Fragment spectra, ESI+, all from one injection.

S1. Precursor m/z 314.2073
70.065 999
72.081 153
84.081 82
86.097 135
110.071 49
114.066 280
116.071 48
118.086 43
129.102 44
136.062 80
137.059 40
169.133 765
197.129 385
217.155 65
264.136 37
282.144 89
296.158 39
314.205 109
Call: C15H28N3O4+; most likely C15H27N3O4 as [M+H]+. No structure assigned. Retention time: 1.3 min.
Possible structures for C15H27N3O4 [M+H]+ (probability): Val-Pro-Val, CC(C)C(N)C(=O)N1CCCC1C(=O)NC(C(=O)O)C(C)C, p=0.22; Pro-Val-Val, CC(C)C(NC(=O)C(NC(=O)C1CCCN1)C(C)C)C(=O)O, p=0.08; Val-Val-Pro, CC(C)C(N)C(=O)NC(C(=O)N1CCCC1C(=O)O)C(C)C, p=0.06; none of these, p=0.64
Peaks: 70.065 C4H8N+; 72.081 C4H10N+; 84.081 C5H10N+; 86.097 C5H12N+; 110.071 C5H8N3+; 114.066 C4H8N3O+; 118.086 C5H12NO2+; 129.102 C6H13N2O+; 169.133 C9H17N2O+; 197.129 C10H17N2O2+; 217.155 C10H21N2O3+ (C5H7NO lost); 314.205 precursor

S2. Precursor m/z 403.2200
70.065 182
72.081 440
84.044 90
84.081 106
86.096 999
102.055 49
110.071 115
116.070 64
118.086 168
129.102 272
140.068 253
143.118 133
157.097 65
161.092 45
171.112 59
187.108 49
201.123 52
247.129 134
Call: C17H31N4O7+; most likely C17H30N4O7 as [M+H]+. No structure assigned. Retention time: 1.3 min.
Peaks: 70.065 C4H8N+; 72.081 C4H10N+; 84.044 C4H6NO+; 84.081 C5H10N+; 86.096 C5H12N+; 102.055 C4H8NO2+; 110.071 C5H8N3+; 116.070 C5H10NO2+; 118.086 C5H12NO2+; 129.102 C6H13N2O+; 143.118 C7H15N2O+; 157.097 C7H13N2O2+; 161.092 C6H13N2O3+; 171.112 C8H15N2O2+; 187.108 C8H15N2O3+; 201.123 C9H17N2O3+; 247.129 C10H19N2O5+

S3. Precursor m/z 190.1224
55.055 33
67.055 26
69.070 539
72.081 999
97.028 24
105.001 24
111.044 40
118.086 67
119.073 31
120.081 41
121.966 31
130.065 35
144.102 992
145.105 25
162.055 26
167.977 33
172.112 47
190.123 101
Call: The ion is C12H16NO+. Possibly formed in the source. Retention time: 1.4 min.
Peaks: 69.070 C5H9+; 72.081 C4H10N+; 120.081 C8H10N+ (C4H6O lost); 172.112 C12H14N+ (H2O lost); 190.123 precursor

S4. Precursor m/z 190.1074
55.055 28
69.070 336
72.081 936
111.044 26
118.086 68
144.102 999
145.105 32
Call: The ion is C8H16NO4+. Retention time: 1.4 min.
Peaks: 69.070 C5H9+; 72.081 C4H10N+; 118.086 C5H12NO2+ (C3H4O2 lost); 144.102 C7H14NO2+ (CH2O2 lost)

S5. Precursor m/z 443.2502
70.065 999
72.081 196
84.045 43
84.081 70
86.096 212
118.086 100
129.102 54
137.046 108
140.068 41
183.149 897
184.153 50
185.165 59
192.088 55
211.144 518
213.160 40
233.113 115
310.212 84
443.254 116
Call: C20H35N4O7+; most likely C20H34N4O7 as [M+H]+. No structure assigned. Retention time: 1.5 min.
Peaks: 70.065 C4H8N+; 72.081 C4H10N+; 84.045 C4H6NO+; 84.081 C5H10N+; 86.096 C5H12N+; 118.086 C5H12NO2+; 129.102 C6H13N2O+; 137.046 C5H5N4O+; 183.149 C10H19N2O+; 185.165 C10H21N2O+; 192.088 C7H14NO5+; 211.144 C11H19N2O2+; 233.113 C9H17N2O5+; 310.212 C16H28N3O3+; 443.254 precursor

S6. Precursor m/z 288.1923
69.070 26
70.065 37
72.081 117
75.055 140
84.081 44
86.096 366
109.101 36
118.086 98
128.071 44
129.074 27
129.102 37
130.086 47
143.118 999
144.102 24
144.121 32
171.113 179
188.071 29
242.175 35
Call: C13H26N3O4+; most likely C13H25N3O4 as [M+H]+. No structure assigned. Retention time: 1.5 min.
Possible structures for C13H25N3O4 [M+H]+ (probability): Gly-Ile-Val, CCC(C)C(NC(=O)CN)C(=O)NC(C(=O)O)C(C)C, p=0.23; Gly-Leu-Val, CC(C)CC(NC(=O)CN)C(=O)NC(C(=O)O)C(C)C, p=0.07; none of these, p=0.70
Peaks: 72.081 C4H10N+; 75.055 C2H7N2O+; 84.081 C5H10N+; 86.096 C5H12N+; 118.086 C5H12NO2+; 128.071 C6H10NO2+; 130.086 C6H12NO2+; 143.118 C7H15N2O+; 171.113 C8H15N2O2+

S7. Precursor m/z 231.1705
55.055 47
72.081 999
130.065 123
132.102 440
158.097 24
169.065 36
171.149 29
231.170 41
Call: C11H23N2O3+; most likely C11H22N2O3 as [M+H]+. No structure assigned. Retention time: 1.6 min.
Possible structures for C11H22N2O3 [M+H]+ (probability): Valylleucine, CC(C)CC(NC(=O)C(N)C(C)C)C(=O)O, p=0.08; ValylIsoleucine, CCC(C)C(NC(=O)C(N)C(C)C)C(=O)O, p=0.05; none of these, p=0.87
Peaks: 55.055 C4H7+; 72.081 C4H10N+; 132.102 C6H14NO2+ (C5H9NO lost); 231.170 precursor

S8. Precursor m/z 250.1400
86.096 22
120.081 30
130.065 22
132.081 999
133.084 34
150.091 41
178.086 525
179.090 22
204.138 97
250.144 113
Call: Unassigned. Retention time: 1.6 min.

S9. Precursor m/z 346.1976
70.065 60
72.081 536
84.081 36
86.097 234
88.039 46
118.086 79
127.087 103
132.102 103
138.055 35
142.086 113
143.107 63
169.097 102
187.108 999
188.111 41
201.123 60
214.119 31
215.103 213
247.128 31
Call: C15H28N3O6+; most likely C15H27N3O6 as [M+H]+. No structure assigned. Retention time: 1.7 min.
Possible structures for C15H27N3O6 [M+H]+ (probability): Val-Asp-Ile, CCC(C)C(NC(=O)C(CC(=O)O)NC(=O)C(N)C(C)C)C(=O)O, p=0.09; Val-Asp-Leu, CC(C)CC(NC(=O)C(CC(=O)O)NC(=O)C(N)C(C)C)C(=O)O, p=0.07; none of these, p=0.84
Peaks: 70.065 C4H8N+; 72.081 C4H10N+; 86.097 C5H12N+; 88.039 C3H6NO2+; 118.086 C5H12NO2+; 127.087 C6H11N2O+; 132.102 C6H14NO2+; 142.086 C7H12NO2+; 143.107 C8H15O2+; 169.097 C8H13N2O2+; 187.108 C8H15N2O3+; 201.123 C9H17N2O3+; 215.103 C9H15N2O4+

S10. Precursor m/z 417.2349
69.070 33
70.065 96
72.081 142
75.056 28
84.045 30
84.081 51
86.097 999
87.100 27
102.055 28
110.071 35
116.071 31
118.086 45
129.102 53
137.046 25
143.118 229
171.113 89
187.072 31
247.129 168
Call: C18H33N4O7+; most likely C18H32N4O7 as [M+H]+. No structure assigned. Retention time: 1.7 min.
Peaks: 70.065 C4H8N+; 72.081 C4H10N+; 84.081 C5H10N+; 86.097 C5H12N+; 118.086 C5H12NO2+; 129.102 C6H13N2O+; 143.118 C7H15N2O+; 171.113 C8H15N2O2+; 247.129 C10H19N2O5+

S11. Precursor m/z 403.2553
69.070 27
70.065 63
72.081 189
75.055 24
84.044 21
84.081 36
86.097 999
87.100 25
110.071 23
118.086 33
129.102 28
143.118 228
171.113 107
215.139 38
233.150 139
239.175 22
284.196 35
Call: C18H35N4O6+; most likely C18H34N4O6 as [M+H]+. No structure assigned. Retention time: 1.7 min.
Peaks: 70.065 C4H8N+; 72.081 C4H10N+; 86.097 C5H12N+; 143.118 C7H15N2O+; 171.113 C8H15N2O2+; 233.150 C10H21N2O4+

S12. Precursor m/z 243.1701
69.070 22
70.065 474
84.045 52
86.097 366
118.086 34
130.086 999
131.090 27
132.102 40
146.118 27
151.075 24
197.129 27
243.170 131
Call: C12H23N2O3+; most likely C12H22N2O3 as [M+H]+. No structure assigned. Retention time: 1.7 min.
Peaks: 70.065 C4H8N+; 84.045 C4H6NO+; 86.097 C5H12N+; 130.086 C6H12NO2+; 243.170 precursor

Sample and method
Source given for the study: environmental samples
Acquired on: Q Exactive
Preparation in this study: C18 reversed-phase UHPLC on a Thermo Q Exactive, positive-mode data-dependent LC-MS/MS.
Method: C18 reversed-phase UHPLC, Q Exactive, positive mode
Study: EMP 500 Metabolomics
Keywords: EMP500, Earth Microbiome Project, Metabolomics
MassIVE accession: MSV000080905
